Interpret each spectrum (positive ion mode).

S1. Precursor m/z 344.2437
81.070:0.15 [C6H9+], 85.029:1.00 [C4H5O2+], 89.060:0.06, 95.085:0.07 [C7H11+], 99.044:0.03, 105.070:0.04 [C8H9+], 107.086:0.04 [C8H11+], 119.086:0.04, 121.102:0.05 [C9H13+], 123.081:0.03, 123.117:0.18 [C9H15+], 133.087:0.04, 144.103:0.04, 147.117:0.11 [C11H15+ (loss of C7H19NO5)], 151.076:0.05 [C9H11O2+ (loss of C9H23NO3)], 165.128:0.06 [C11H17O+ (loss of C7H17NO4)], 203.107:0.03, 245.117:0.04, 249.113:0.04, 263.129:0.06, 267.160:0.08 [C15H23O4+ (loss of C3H11NO)], 281.140:0.07, 291.124:0.08, 291.158:0.03, 295.119:0.03, 309.134:0.11, 327.145:0.05, 344.245:0.93 [precursor].
Identity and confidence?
Lipid: CAR 11:1;O (C18H33NO5, [M+H]+). The places of the oxygens and of any double bond are not determined. Observed at 306 s.

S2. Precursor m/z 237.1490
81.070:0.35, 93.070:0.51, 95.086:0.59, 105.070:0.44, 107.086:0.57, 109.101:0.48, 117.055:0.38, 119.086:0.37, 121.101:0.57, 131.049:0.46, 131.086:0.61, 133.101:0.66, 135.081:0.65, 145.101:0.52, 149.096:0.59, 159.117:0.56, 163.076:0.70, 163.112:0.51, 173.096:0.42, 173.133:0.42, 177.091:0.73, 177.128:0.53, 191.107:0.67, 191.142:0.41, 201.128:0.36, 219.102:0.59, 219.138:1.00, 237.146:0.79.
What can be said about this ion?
No annotation. Observed at 310 s.

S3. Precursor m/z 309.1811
81.070:0.10 [C6H9+], 83.086:0.33 [C6H11+], 87.044:0.20 [C4H7O2+], 89.060:0.10, 97.065:0.06 [C6H9O+], 99.081:0.18 [C6H11O+], 115.075:0.08 [C6H11O2+ (loss of C10H14N2O2)], 117.055:0.09 [C5H9O3+ (loss of C11H16N2O)], 117.091:0.88 [C6H13O2+ (loss of C10H12N2O2)], 119.085:0.07 [C9H11+ (loss of C7H14N2O4)], 126.092:1.00 [C7H12NO+ (loss of C9H13NO3)], 133.101:0.06 [C10H13+ (loss of C6H12N2O4)], 154.087:0.07 [C8H12NO2+ (loss of C8H13NO2)], 157.101:0.07 [C12H13+ (loss of C4H12N2O4)], 166.087:0.38 [C9H12NO2+ (loss of C7H13NO2)], 175.133:0.20 [C9H19O3+ (loss of C7H6N2O)], 185.096:0.08 [C13H13O+ (loss of C3H12N2O3)], 203.107:0.09 [C13H15O2+ (loss of C3H10N2O2)], 217.123:0.09 [C14H17O2+ (loss of C2H8N2O2)], 221.117:0.07 [C13H17O3+ (loss of C3H8N2O)], 231.101:0.08 [C14H15O3+ (loss of C2H10N2O)], 245.117:0.09 [C15H17O3+ (loss of CH8N2O)], 245.154:0.07, 249.113:0.06 [C14H17O4+ (loss of C2H8N2)], 263.129:0.10 [C15H19O4+ (loss of CH6N2)], 264.123:0.09 [C14H18NO4+ (loss of C2H7N)], 291.127:0.12, 291.170:0.73 [C16H23N2O3+ (loss of H2O)].
What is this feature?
Ion formula C16H25N2O4+; adduct and structure open. (p = 0.95). Observed at 318 s.

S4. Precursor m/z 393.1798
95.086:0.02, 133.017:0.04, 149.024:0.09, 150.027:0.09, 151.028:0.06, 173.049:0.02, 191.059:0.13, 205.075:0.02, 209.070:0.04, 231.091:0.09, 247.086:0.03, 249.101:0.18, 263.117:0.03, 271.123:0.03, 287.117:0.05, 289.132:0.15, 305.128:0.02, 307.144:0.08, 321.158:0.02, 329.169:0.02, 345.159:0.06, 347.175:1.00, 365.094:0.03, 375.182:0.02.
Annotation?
No annotation. Observed at 327 s.

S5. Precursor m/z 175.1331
83.086:0.03, 87.044:0.34 [C4H7O2+ (loss of C5H12O)], 89.060:0.04, 91.054:0.03, 97.065:0.02, 101.096:0.04, 103.076:1.00 [C5H11O2+ (loss of C4H8O)], 105.070:0.03, 115.075:0.02, 119.086:0.04, 129.070:0.03, 131.086:0.02, 133.101:0.03, 134.060:0.03, 147.081:0.02, 157.065:0.04.
Identity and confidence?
Ion formula C9H19O3+; adduct and structure open. (p = 0.99). Observed at 334 s.

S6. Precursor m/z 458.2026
85.029:0.03, 89.060:0.03, 103.039:0.12 [C4H7O3+], 115.076:0.03, 117.055:0.04 [C5H9O3+], 127.076:0.03, 133.086:0.04 [C6H13O3+], 141.018:0.07 [C6H5O4+], 151.076:1.00 [C9H11O2+], 175.076:0.04 [C11H11O2+], 203.107:0.02, 229.123:0.04 [C15H17O2+], 247.133:0.39 [C15H19O3+], 265.144:0.27 [C15H21O4+ (loss of C6H11NO6)].
What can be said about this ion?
Ion C21H32NO10+, likely [M+NH4]+ of C21H28O10; structure open. (p = 0.97). Observed at 338 s.
Candidates for C21H28O10 [M+NH4]+, with the chance of each: gamma-CEHC glucuronide, Cc1c(OC2OC(C(=O)O)C(O)C(O)C2O)cc2c(c1C)OC(C)(CCC(=O)O)CC2 45%; not listed 55%

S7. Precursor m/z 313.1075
95.049:0.04 [C6H7O+], 107.049:0.75 [C7H7O+], 119.086:0.02, 121.029:0.02, 123.044:0.02, 145.065:0.09 [C10H9O+ (loss of C8H8O4)], 145.102:0.02, 147.044:0.05 [C9H7O2+ (loss of C9H10O3)], 147.081:0.02, 149.060:0.02, 173.060:0.11 [C11H9O2+ (loss of C7H8O3)], 217.122:0.02, 219.062:0.04, 219.084:0.04, 221.097:0.14 [C16H13O+ (loss of C2H4O4)], 231.081:0.26 [C17H11O+ (loss of CH6O4)], 239.108:0.02, 249.091:0.45 [C17H13O2+ (loss of CH2O2 + H2O)], 259.076:0.21 [C18H11O2+ (loss of 3 H2O)], 260.083:0.03, 267.102:0.10 [C17H15O3+ (loss of CH2O2)], 277.086:0.99 [C18H13O3+ (loss of 2 H2O)], 277.146:0.02, 295.097:1.00 [C18H15O4+ (loss of H2O)], 313.107:0.29 [precursor].
What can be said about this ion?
Ion formula C18H17O5+; adduct and structure open. (p = 1.00). Observed at 342 s.

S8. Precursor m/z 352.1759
102.056:0.02, 119.086:0.05 [C9H11+], 128.071:0.04 [C6H10NO2+], 147.081:1.00 [C10H11O+], 188.092:0.14 [C8H14NO4+ (loss of C10H12O2)], 191.107:0.11 [C12H15O2+ (loss of C6H11NO4)].
Which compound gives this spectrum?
Ion formula C18H26NO6+; adduct and structure open. (p = 0.99). Observed at 343 s.

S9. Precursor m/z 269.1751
81.070:0.16 [C6H9+ (loss of C9H16O4)], 93.070:0.20 [C7H9+ (loss of C8H16O4)], 95.086:0.16 [C7H11+ (loss of C8H14O4)], 99.044:0.14, 107.086:0.21 [C8H11+ (loss of C7H14O4)], 119.086:0.16 [C9H11+ (loss of C6H14O4)], 121.101:0.15 [C9H13+ (loss of C6H12O4)], 125.096:0.17 [C8H13O+ (loss of C7H12O3)], 131.086:0.19 [C10H11+ (loss of C5H14O4)], 135.081:0.36 [C9H11O+ (loss of C6H14O3)], 145.101:0.22 [C11H13+ (loss of C4H12O4)], 149.096:0.17 [C10H13O+ (loss of C5H12O3)], 153.091:0.18, 159.117:0.22 [C12H15+ (loss of C3H10O4)], 163.112:0.18 [C11H15O+ (loss of C4H10O3)], 173.133:0.35 [C13H17+ (loss of C2H8O4)], 177.092:0.17, 177.128:0.14 [C12H17O+ (loss of C3H8O3)], 191.107:0.21 [C12H15O2+ (loss of C3H10O2)], 191.143:0.36 [C13H19O+ (loss of C2H6O3)], 201.128:0.24 [C14H17O+ (loss of CH8O3)], 205.123:0.22 [C13H17O2+ (loss of C2H8O2)], 219.138:1.00 [C14H19O2+ (loss of CH6O2)], 233.118:0.13, 233.154:0.20 [C15H21O2+ (loss of 2 H2O)], 237.149:0.65 [C14H21O3+ (loss of CH4O)], 251.128:0.13, 251.164:0.26 [C15H23O3+ (loss of H2O)].
What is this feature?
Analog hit: a known compound | CC(C(=O)O)=C1CCC2(C)CCC(=O)C(C)C2C1=O | [M+H]+ | delta +4.0313 | +H4. So [M+H]+ of C15H24O4. The scaffold is a hypothesis. Observed at 381 s.

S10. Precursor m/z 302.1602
87.044:1.00 [C4H7O2+], 91.054:0.07 [C7H7+], 93.070:0.14 [C7H9+], 95.086:0.07 [C7H11+], 103.039:0.52 [C4H7O3+ (loss of C10H17NO3)], 105.070:0.08 [C8H9+ (loss of C6H15NO6)], 107.086:0.07 [C8H11+ (loss of C6H13NO6)], 109.065:0.09 [C7H9O+ (loss of C7H15NO5)], 121.065:0.48 [C8H9O+ (loss of C6H15NO5)], 133.065:0.22 [C9H9O+ (loss of C5H15NO5)], 135.081:0.42 [C9H11O+ (loss of C5H13NO5)], 147.081:0.09 [C10H11O+ (loss of C4H13NO5)], 149.097:0.09 [C10H13O+ (loss of C4H11NO5)], 153.091:0.18 [C9H13O2+ (loss of C5H11NO4)], 159.081:0.11 [C11H11O+ (loss of C3H13NO5)], 161.096:0.12 [C11H13O+ (loss of C3H11NO5)], 165.091:0.24 [C10H13O2+ (loss of C4H11NO4)], 179.107:0.16 [C11H15O2+ (loss of C3H9NO4)], 183.102:0.07 [C10H15O3+ (loss of C4H9NO3)], 199.076:0.20 [C13H11O2+ (loss of CH13NO4)], 209.118:0.09 [C12H17O3+ (loss of C2H7NO3)], 217.122:0.09, 221.118:0.32 [C13H17O3+ (loss of CH7NO3)], 221.152:0.09, 239.128:0.11 [C13H19O4+ (loss of CH5NO2)], 249.149:0.12, 267.160:0.11, 285.134:0.10 [C14H21O6+ (loss of NH3)].
Annotation?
Ion formula C14H24NO6+; adduct and structure open. (p = 0.99). Observed at 388 s.

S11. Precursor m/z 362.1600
91.054:0.06 [C7H7+], 93.070:0.04 [C7H9+], 95.050:0.05 [C6H7O+], 95.086:0.06 [C7H11+], 107.049:0.16 [C7H7O+], 107.086:0.08 [C8H11+], 109.065:0.05 [C7H9O+], 115.076:0.08 [C6H11O2+], 119.086:0.05 [C9H11+], 121.102:0.04 [C9H13+], 137.061:0.05 [C8H9O2+], 189.055:0.05 [C11H9O3+ (loss of C8H15NO3)], 221.097:0.07 [C16H13O+ (loss of C3H11NO5)], 225.092:0.16 [C15H13O2+ (loss of C4H11NO4)], 249.091:0.16 [C17H13O2+ (loss of C2H11NO4)], 263.167:0.04, 267.102:0.63 [C17H15O3+ (loss of C2H9NO3)], 277.086:0.08 [C18H13O3+ (loss of CH11NO3)], 285.114:0.10, 291.195:0.06, 295.095:0.20, 299.129:1.00 [C18H19O4+ (loss of CH5NO2)], 321.132:0.04, 327.122:0.10 [C19H19O5+ (loss of H2O + NH3)], 344.188:0.05, 344.222:0.06, 345.134:0.05 [C19H21O6+ (loss of NH3)], 362.159:0.14 [precursor].
Which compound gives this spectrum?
Ion C19H24NO6+, likely [M+NH4]+ of C19H20O6; structure open. (p = 0.94). Observed at 392 s.

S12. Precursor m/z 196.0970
90.948:0.02, 113.964:0.27, 131.974:0.15, 136.076:0.60 [C8H10NO+ (loss of C2H4O2)], 154.990:0.03, 164.071:1.00 [C9H10NO2+ (loss of CH4O)], 196.095:0.03 [precursor].
Identity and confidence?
Ion formula C10H14NO3+; adduct and structure open. (p = 0.99). Observed at 403 s.

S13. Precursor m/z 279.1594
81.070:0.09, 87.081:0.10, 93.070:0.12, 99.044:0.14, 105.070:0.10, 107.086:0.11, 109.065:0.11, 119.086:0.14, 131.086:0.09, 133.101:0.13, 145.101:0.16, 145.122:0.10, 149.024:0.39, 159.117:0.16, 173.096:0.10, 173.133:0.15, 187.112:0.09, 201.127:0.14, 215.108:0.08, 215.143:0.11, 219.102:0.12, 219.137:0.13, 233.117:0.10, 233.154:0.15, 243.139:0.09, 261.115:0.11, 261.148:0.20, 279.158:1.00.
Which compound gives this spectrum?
No annotation. Observed at 405 s.

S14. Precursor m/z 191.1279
75.044:0.02, 103.039:0.21 [C4H7O3+ (loss of C5H12O)], 105.070:0.03, 107.086:0.03, 117.055:1.00 [C5H9O3+ (loss of C4H10O)], 119.086:0.02, 131.086:0.05, 133.101:0.03, 135.065:0.04, 145.101:0.06, 173.096:0.05.
Best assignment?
Ion C9H19O4+, likely [M+H]+ of C9H18O4; structure open. (p = 0.93). Observed at 418 s.

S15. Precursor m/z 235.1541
81.070:0.05 [C6H9+ (loss of C5H14O5)], 87.044:0.06 [C4H7O2+ (loss of C7H16O3)], 93.070:0.05 [C7H9+ (loss of C4H14O5)], 95.086:0.05 [C7H11+ (loss of C4H12O5)], 103.075:0.09 [C5H11O2+ (loss of C6H12O3)], 105.070:0.08 [C8H9+ (loss of C3H14O5)], 107.086:0.05 [C8H11+ (loss of C3H12O5)], 115.112:0.06 [C7H15O+ (loss of C4H8O4)], 117.055:1.00 [C5H9O3+ (loss of C6H14O2)], 119.086:0.10 [C9H11+ (loss of C2H12O5)], 121.101:0.04 [C9H13+ (loss of C2H10O5)], 133.101:0.08 [C10H13+ (loss of CH10O5)], 147.081:0.05 [C10H11O+ (loss of CH12O4)], 147.117:0.07, 157.101:0.05, 159.117:0.04, 161.097:0.07, 161.133:0.09, 171.117:0.05, 175.076:0.05, 175.112:0.09, 175.149:0.06, 189.091:0.06, 189.128:0.11, 189.164:0.06, 217.087:0.06, 217.123:0.10, 217.158:0.08.
Which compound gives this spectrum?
Ion C11H23O5+, likely [M+H]+ of C11H22O5; structure open. (p = 0.96). Observed at 426 s.

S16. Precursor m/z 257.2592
81.070:0.04, 86.097:0.03, 95.086:0.04 [C7H11+ (loss of C8H22N2O)], 107.086:0.03, 109.102:0.03, 119.086:0.03, 121.101:0.02, 133.101:0.04, 147.117:0.02, 151.076:0.02, 155.143:0.04, 161.096:0.02, 161.132:0.04, 165.091:0.02, 169.102:0.02, 179.107:0.03, 197.097:0.02, 212.108:0.02, 212.201:1.00 [C13H26NO+ (loss of C2H7N)], 221.154:0.02, 228.088:0.03, 229.098:0.03, 229.136:0.06, 239.109:0.02, 242.106:0.07, 257.259:0.50 [precursor].
Which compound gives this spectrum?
Ion C15H33N2O+, likely [M+H]+ of C15H32N2O; structure open. (p = 0.98). Observed at 440 s.
Candidates for C15H32N2O [M+H]+, with the chance of each: N-[3-(dimethylamino)propyl]decanamide, CCCCCCCCCC(=O)NCCCN(C)C 50%; not listed 50%

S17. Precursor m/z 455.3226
81.070:0.07 [C6H9+], 87.044:0.16 [C4H7O2+], 89.060:1.00 [C4H9O2+], 91.054:0.07 [C7H7+], 95.050:0.06 [C6H7O+], 95.086:0.10 [C7H11+], 99.081:0.07 [C6H11O+], 103.076:0.29 [C5H11O2+], 105.070:0.09 [C8H9+], 107.086:0.15 [C8H11+], 111.080:0.06 [C7H11O+], 115.112:0.21 [C7H15O+], 121.101:0.08 [C9H13+], 123.081:0.06 [C8H11O+], 131.070:0.10 [C6H11O3+], 133.086:0.51 [C6H13O3+], 133.102:0.12 [C10H13+], 135.117:0.07 [C10H15+], 145.101:0.09 [C11H13+], 147.081:0.06 [C10H11O+], 147.102:0.06 [C7H15O3+], 149.133:0.06 [C11H17+], 159.139:0.17 [C9H19O2+], 171.117:0.07 [C13H15+], 173.133:0.08 [C13H17+], 175.113:0.06 [C12H15O+], 177.114:0.10, 203.142:0.06.
Identity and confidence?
Ion C22H47O9+, likely [M+H]+ of C22H46O9; structure open. Class: Organooxygen compounds. (p = 0.94). Observed at 453 s.

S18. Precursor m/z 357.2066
81.070:0.09 [C6H9+], 93.070:0.12 [C7H9+], 95.086:0.10 [C7H11+], 105.070:0.10 [C8H9+], 107.086:0.14 [C8H11+], 109.101:0.10 [C8H13+], 119.086:0.14 [C9H11+], 121.065:1.00 [C8H9O+], 121.101:0.14 [C9H13+], 131.086:0.14 [C10H11+], 133.101:0.14 [C10H13+], 135.080:0.19 [C9H11O+], 145.102:0.09 [C11H13+], 147.081:0.50 [C10H11O+], 157.102:0.10 [C12H13+], 159.081:0.11 [C11H11O+ (loss of C11H18O3)], 159.117:0.26 [C12H15+ (loss of C10H14O4)], 161.097:0.19 [C11H13O+ (loss of C11H16O3)], 165.091:0.13 [C10H13O2+ (loss of C12H16O2)], 173.096:0.41 [C12H13O+ (loss of C10H16O3)], 179.107:0.10 [C11H15O2+ (loss of C11H14O2)], 187.112:0.20 [C13H15O+ (loss of C9H14O3)], 201.127:0.13 [C14H17O+ (loss of C8H12O3)], 205.123:0.19 [C13H17O2+ (loss of C9H12O2)], 265.159:0.17 [C19H21O+ (loss of C3H8O3)], 293.190:0.17 [C21H25O+ (loss of CH2O2 + H2O)], 321.184:0.32, 339.196:0.43 [C22H27O3+ (loss of H2O)].
Which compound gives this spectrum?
Ion formula C22H29O4+; adduct and structure open. (p = 1.00). Observed at 466 s.

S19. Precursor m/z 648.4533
87.044:0.22 [C4H7O2+], 87.081:0.03, 89.060:1.00 [C4H9O2+], 103.076:0.16 [C5H11O2+], 113.060:0.03, 115.112:0.12 [C7H15O+], 117.091:0.09 [C6H13O2+], 129.092:0.03, 131.071:0.08 [C6H11O3+], 131.107:0.04 [C7H15O2+], 133.086:0.70 [C6H13O3+], 134.138:0.03, 147.102:0.05 [C7H15O3+], 159.138:0.16 [C9H19O2+], 175.097:0.05 [C8H15O4+], 177.112:0.19 [C8H17O4+], 221.140:0.03, 283.176:0.06 [C12H27O7+], 334.779:0.03, 441.258:0.04, 444.361:0.03, 472.308:0.04.
Which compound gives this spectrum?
Ion C30H66NO13+, likely [M+NH4]+ of C30H62O13; structure open. (p = 0.99). Observed at 467 s.

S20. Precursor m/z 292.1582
79.055:0.09 [C6H7+], 81.070:0.21 [C6H9+], 83.049:0.04, 83.086:0.88 [C6H11+], 85.065:0.03, 93.070:0.20 [C7H9+ (loss of C6H17NO4S)], 95.086:0.07 [C7H11+ (loss of C6H15NO4S)], 97.065:0.09 [C6H9O+ (loss of C7H17NO3S)], 97.101:0.31 [C7H13+ (loss of C6H13NO4S)], 99.081:0.02, 107.086:0.18 [C8H11+ (loss of C5H15NO4S)], 108.011:0.02, 109.102:0.05 [C8H13+ (loss of C5H13NO4S)], 111.081:0.07 [C7H11O+ (loss of C6H15NO3S)], 113.060:0.08 [C6H9O2+ (loss of C7H17NO2S)], 121.102:0.07 [C9H13+ (loss of C4H13NO4S)], 123.117:0.03, 126.022:0.49 [C2H8NO3S+ (loss of C11H18O)], 149.133:0.14 [C11H17+ (loss of C2H9NO4S)], 167.143:1.00 [C11H19O+ (loss of C2H7NO3S)], 257.119:0.03, 260.101:0.03, 274.184:0.04, 292.159:0.06 [precursor].
Annotation?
Ion C13H26NO4S+, likely [M+H]+ of C13H25NO4S; structure open. (p = 0.90). Observed at 471 s.

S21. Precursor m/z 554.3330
89.060:0.18 [C4H9O2+], 107.049:0.03, 121.065:0.03, 133.065:0.02, 133.086:0.11 [C6H13O3+], 135.081:0.55 [C9H11O+], 161.096:0.16 [C11H13O+], 179.107:0.13 [C11H15O2+], 205.123:0.04 [C13H17O2+], 223.133:1.00 [C13H19O3+], 267.159:0.10 [C15H23O4+], 311.186:0.04 [C17H27O5+], 355.212:0.10 [C19H31O6+ (loss of C10H17NO3)].
What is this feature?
Ion formula C29H48NO9+; adduct and structure open. (p = 0.98). Observed at 509 s.

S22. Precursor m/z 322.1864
95.086:0.05 [C7H11+], 107.086:0.02, 109.101:0.03, 117.055:0.08 [C5H9O3+], 119.086:0.02, 121.101:0.02, 123.117:0.02, 128.018:0.03, 129.018:1.00 [C5H5O4+ (loss of C9H23NO3)], 133.101:0.02, 139.003:0.08, 147.029:0.05 [C5H7O5+ (loss of C9H21NO2)], 157.014:0.17 [C6H5O5+ (loss of C8H23NO2)], 185.081:0.67, 203.092:0.09 [C9H15O5+ (loss of C5H13NO2)], 213.076:0.03, 217.123:0.02, 231.087:0.03, 259.131:0.02, 259.156:0.05, 281.116:0.02, 287.167:0.02, 304.195:0.03, 305.175:0.03.
Which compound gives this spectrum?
Ion C14H28NO7+, likely [M+NH4]+ of C14H24O7; structure open. (p = 0.97). Observed at 514 s.
Candidates for C14H24O7 [M+NH4]+, with the chance of each: 1,3-Dibutyl citrate, CCCCOC(=O)CC(O)(CC(=O)OCCCC)C(=O)O 28%; 5-butoxy-3-butoxycarbonyl-3-hydroxy-5-oxopentanoic acid, CCCCOC(=O)CC(O)(CC(=O)O)C(=O)OCCCC 9%; not listed 63%

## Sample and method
Source given for the study: environmental samples
Acquired on: Q Exactive
Sample: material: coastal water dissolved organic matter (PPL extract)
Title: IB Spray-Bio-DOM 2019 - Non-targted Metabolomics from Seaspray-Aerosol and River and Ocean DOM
